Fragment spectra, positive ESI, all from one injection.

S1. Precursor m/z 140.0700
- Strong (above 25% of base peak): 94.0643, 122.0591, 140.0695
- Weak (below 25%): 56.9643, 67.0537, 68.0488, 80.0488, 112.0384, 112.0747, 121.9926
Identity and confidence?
The ion is C7H10NO2+. Confidence 1.00. Retention time: 1286 s.
Candidates, with the chance of each: deferiprone, Cc1c(O)c(=O)ccn1C as [M+H]+: 7%; 5-(hydroxymethyl)-1-methylpyrrole-2-carbaldehyde, Cn1c(C=O)ccc1CO as [M+H]+: 6%; 1,4-dimethylpyridin-1-ium-2,3-diol, Cc1cc[n+](C)c(O)c1O as [M+H]+: 3%; something else: 84%
Fragment ions: m/z 140.0695 C7H10NO2+ precursor; m/z 122.0591 C7H8NO+ (H2O lost); m/z 112.0747 C6H10NO+ (CO lost); m/z 112.0384 C5H6NO2+ (C2H4 lost); m/z 94.0643 C6H8N+ (CH2O2 lost); m/z 80.0488 C5H6N+ (C2H4O2 lost); m/z 68.0488 C4H6N+ (C3H4O2 lost); m/z 67.0537 C5H7+ (C2H3NO2 lost)

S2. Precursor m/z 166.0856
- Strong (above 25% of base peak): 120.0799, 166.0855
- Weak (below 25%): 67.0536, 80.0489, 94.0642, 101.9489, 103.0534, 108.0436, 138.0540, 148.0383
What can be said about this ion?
The ion is C9H12NO2+. Confidence 1.00. Retention time: 1287 s.
Candidates for C9H11NO2 [M+H]+, with the chance of each: Phenylalanine, NC(Cc1ccccc1)C(=O)O: 26%; 5-hydroxy-4,5,6,7-tetrahydro-1H-indole-2-carbaldehyde, O=Cc1cc2c([nH]1)CCC(O)C2: 5%; something else: 69%
Fragment ions: m/z 166.0855 C9H12NO2+ precursor; m/z 138.0540 C7H8NO2+ (C2H4 lost); m/z 120.0799 C8H10N+ (CH2O2 lost); m/z 108.0436 C6H6NO+ (C3H6O lost); m/z 103.0534 C8H7+ (CH5NO2 lost); m/z 94.0642 C6H8N+ (C3H4O2 lost); m/z 80.0489 C5H6N+ (C4H6O2 lost); m/z 67.0536 C5H7+ (C4H5NO2 lost)

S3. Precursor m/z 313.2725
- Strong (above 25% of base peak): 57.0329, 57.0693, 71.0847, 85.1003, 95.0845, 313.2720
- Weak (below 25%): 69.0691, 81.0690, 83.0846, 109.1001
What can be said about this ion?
Lipid MG 16:0 (C19H38O4, [M+H-H2O]+); chains and positions are not fixed. Confidence 0.92. Retention time: 1289 s.
Fragment ions: m/z 313.2720 C19H37O3+ precursor; m/z 109.1001 C8H13+; m/z 95.0845 C7H11+; m/z 85.1003 C6H13+; m/z 83.0846 C6H11+; m/z 81.0690 C6H9+; m/z 71.0847 C5H11+; m/z 69.0691 C5H9+; m/z 57.0693 C4H9+; m/z 57.0329 C3H5O+

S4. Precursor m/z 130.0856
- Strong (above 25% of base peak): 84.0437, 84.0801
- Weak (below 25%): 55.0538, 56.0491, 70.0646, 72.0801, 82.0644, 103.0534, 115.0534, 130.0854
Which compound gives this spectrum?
The ion is C6H12NO2+. Confidence 1.00. Retention time: 1289 s.
Fragment ions: m/z 130.0854 C6H12NO2+ precursor; m/z 84.0801 C5H10N+ (CH2O2 lost); m/z 84.0437 C4H6NO+ (C2H6O lost); m/z 56.0491 C3H6N+ (C3H6O2 lost); m/z 55.0538 C4H7+ (C2H5NO2 lost)

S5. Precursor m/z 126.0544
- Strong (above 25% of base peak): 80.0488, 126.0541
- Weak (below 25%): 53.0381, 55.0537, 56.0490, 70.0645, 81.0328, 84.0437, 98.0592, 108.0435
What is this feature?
The ion is C6H8NO2+. Confidence 1.00. Retention time: 1289 s.
Fragment ions: m/z 126.0541 C6H8NO2+ precursor; m/z 108.0435 C6H6NO+ (H2O lost); m/z 98.0592 C5H8NO+ (CO lost); m/z 84.0437 C4H6NO+ (C2H2O lost); m/z 81.0328 C5H5O+ (CH3NO lost); m/z 80.0488 C5H6N+ (CH2O2 lost); m/z 70.0645 C4H8N+ (C2O2 lost); m/z 56.0490 C3H6N+ (C3H2O2 lost); m/z 55.0537 C4H7+ (C2HNO2 lost); m/z 53.0381 C4H5+ (C2H3NO2 lost)

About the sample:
Source: Homo sapiens
MS platform: Orbitrap Fusion Lumos
Preparation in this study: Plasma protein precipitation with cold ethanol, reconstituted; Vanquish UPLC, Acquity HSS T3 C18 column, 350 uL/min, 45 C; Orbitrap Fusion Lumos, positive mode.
Run details: extract: cold ethanol protein precipitation; material: plasma (NIST RM 8231 suite); group: suite 3 material B; method: C18 HSS T3, positive mode
Project: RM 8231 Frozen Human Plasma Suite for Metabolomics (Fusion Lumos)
